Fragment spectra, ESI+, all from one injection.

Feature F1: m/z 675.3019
strong (>30%): 552.234 [C29H34N3O8+ (loss of C7H9NO)]
medium (5-30%): 138.091 [C8H12NO+] 166.086 [C9H12NO2+] 204.066 [C11H10NO3+] 327.134 [C18H19N2O4+] 339.134 [C19H19N2O4+] 355.129 [C19H19N2O5+] 367.129 [C20H19N2O5+] 399.156 [C21H23N2O6+] 520.207 553.237 675.306 [C36H43N4O9+ (precursor)]
weak (<5%): 67.055 93.071 108.081 110.097 120.081 136.076 172.040 237.102 265.097 [C16H13N2O2+] 267.113 279.113 [C17H15N2O2+] 283.108 287.140 311.103 335.103 611.253
Interpretation: C36H43N4O9+; most likely C36H42N4O9 as [M+H]+. No structure assigned. Class: Tetrapyrroles and derivatives. Energy setting: 27.5.

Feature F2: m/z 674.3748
strong (>30%): 81.071 [C6H9+] 93.070 [C7H9+] 269.175 [C15H25O4+] 283.154 [C15H23O5+] 477.285 [C27H41O7+ (loss of C6H15NO6)]
medium (5-30%): 55.055 [C4H7+] 57.034 [C3H5O+] 67.055 [C5H7+] 69.071 [C5H9+] 79.055 [C6H7+] 81.034 [C5H5O+] 83.050 [C5H7O+] 83.086 [C6H11+] 85.029 [C4H5O2+] 91.055 [C7H7+] 95.050 [C6H7O+] 95.086 [C7H11+] 105.070 [C8H9+] 107.086 [C8H11+] 117.070 [C9H9+] 121.102 [C9H13+] 133.101 [C10H13+] 135.117 [C10H15+] 145.101 [C11H13+] 149.132 [C11H17+] 163.112 [C11H15O+] 267.159 [C15H23O4+] 478.289
Interpretation: C33H56NO13+; most likely C33H52O13 as [M+NH4]+. No structure assigned. Energy setting: 27.5.

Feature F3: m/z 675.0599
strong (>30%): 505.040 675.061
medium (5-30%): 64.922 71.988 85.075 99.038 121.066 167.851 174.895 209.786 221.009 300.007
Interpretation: Unassigned. Energy setting: 27.5.

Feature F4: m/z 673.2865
strong (>30%): 293.092 [C17H13N2O3+] 550.219 [C29H32N3O8+ (loss of C7H9NO)] 551.226 [C29H33N3O8+•]
medium (5-30%): 81.034 [C5H5O+] 96.081 [C6H10N+] 110.097 [C7H12N+] 120.081 [C8H10N+] 138.091 [C8H12NO+] 166.086 [C9H12NO2+] 237.102 [C15H13N2O+] 249.102 [C16H13N2O+] 264.090 265.097 [C16H13N2O2+] 277.097 [C17H13N2O2+] 279.113 [C17H15N2O2+] 283.154 [C15H23O5+] 305.092 [C18H13N2O3+] 307.108 [C18H15N2O3+] 333.088 [C19H13N2O4+] 339.134 [C19H19N2O4+] 351.098 [C19H15N2O5+] 383.123 446.171 [C25H24N3O5+] 456.155 [C26H22N3O5+] 476.182 [C26H26N3O6+ (loss of C10H15NO3)] 478.196 [C23H30N2O9+•] 552.230 641.260 [C35H37N4O8+ (loss of CH4O)]
Interpretation: C36H41N4O9+; most likely C36H40N4O9 as [M+H]+. No structure assigned. Class: Tetrapyrroles and derivatives. Energy setting: 27.5.

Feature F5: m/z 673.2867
strong (>30%): 293.092 [C17H13N2O3+] 550.219 [C29H32N3O8+ (loss of C7H9NO)] 551.226 [C29H33N3O8+•]
medium (5-30%): 96.081 [C6H10N+] 110.097 [C7H12N+] 120.081 [C8H10N+] 138.091 [C8H12NO+] 166.086 [C9H12NO2+] 236.095 237.103 [C15H13N2O+] 249.102 [C16H13N2O+] 264.090 265.097 [C16H13N2O2+] 277.097 [C17H13N2O2+] 279.113 [C17H15N2O2+] 305.092 307.108 [C18H15N2O3+] 339.134 [C19H19N2O4+] 351.098 [C19H15N2O5+] 383.123 397.140 [C21H21N2O6+] 446.171 [C25H24N3O5+] 456.155 459.276 477.287 [C28H37N4O3+ (loss of C8H4O6)] 478.197 [C26H28N3O6+ (loss of C10H13NO3)] 552.229 641.261 [C35H37N4O8+ (loss of CH4O)]
Interpretation: C36H41N4O9+; most likely C36H40N4O9 as [M+H]+. No structure assigned. Class: Tetrapyrroles and derivatives. Energy setting: 27.5.

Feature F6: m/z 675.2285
strong (>30%): 153.018 [C7H5O4+]
medium (5-30%): 127.039 [C6H7O3+] 171.029 [C7H7O5+] 189.091 [C12H13O2+] 219.102 [C13H15O3+] 315.071 [C13H15O9+]
weak (<5%): 69.034 79.019 81.034 85.029 [C4H5O2+] 109.029 [C6H5O2+] 125.023 143.034 [C6H7O4+] 154.022 174.068 203.107
Interpretation: The ion is C33H39O15+. Energy setting: 27.5.

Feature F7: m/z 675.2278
strong (>30%): 153.018 [C7H5O4+]
medium (5-30%): 127.039 [C6H7O3+] 171.029 [C7H7O5+] 189.091 [C12H13O2+] 219.102 [C13H15O3+] 315.071 [C13H15O9+]
weak (<5%): 69.025 79.019 81.034 85.029 [C4H5O2+] 109.029 [C6H5O2+] 125.023 143.034 [C6H7O4+] 174.068 201.091
Interpretation: The ion is C33H39O15+. Class: Lignan glycosides. Energy setting: 27.5.

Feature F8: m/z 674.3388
strong (>30%): 85.029 [C4H5O2+] 241.195 [C18H25+] 269.190 [C19H25O+] 287.201 [C19H27O2+] 315.196 [C20H27O3+]
medium (5-30%): 61.029 [C2H5O2+] 69.034 [C4H5O+] 81.070 [C6H9+] 93.070 [C7H9+] 95.086 [C7H11+] 97.029 [C5H5O2+] 105.070 [C8H9+] 109.102 [C8H13+] 127.039 [C6H7O3+] 143.086 [C11H11+] 145.050 [C6H9O4+] 145.101 [C11H13+] 147.117 [C11H15+] 157.101 [C12H13+] 159.117 [C12H15+] 163.060 [C6H11O5+] 185.133 [C14H17+] 199.148 [C15H19+] 213.164 [C16H21+] 242.199 316.199 333.206 [C20H29O4+] 674.344 [C32H52NO14+ (precursor)]
Interpretation: C32H52NO14+; most likely C32H48O14 as [M+NH4]+. No structure assigned. Energy setting: 27.5.

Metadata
Species named by the depositors: Persicaria chinensis
MS platform: Q Exactive
Project: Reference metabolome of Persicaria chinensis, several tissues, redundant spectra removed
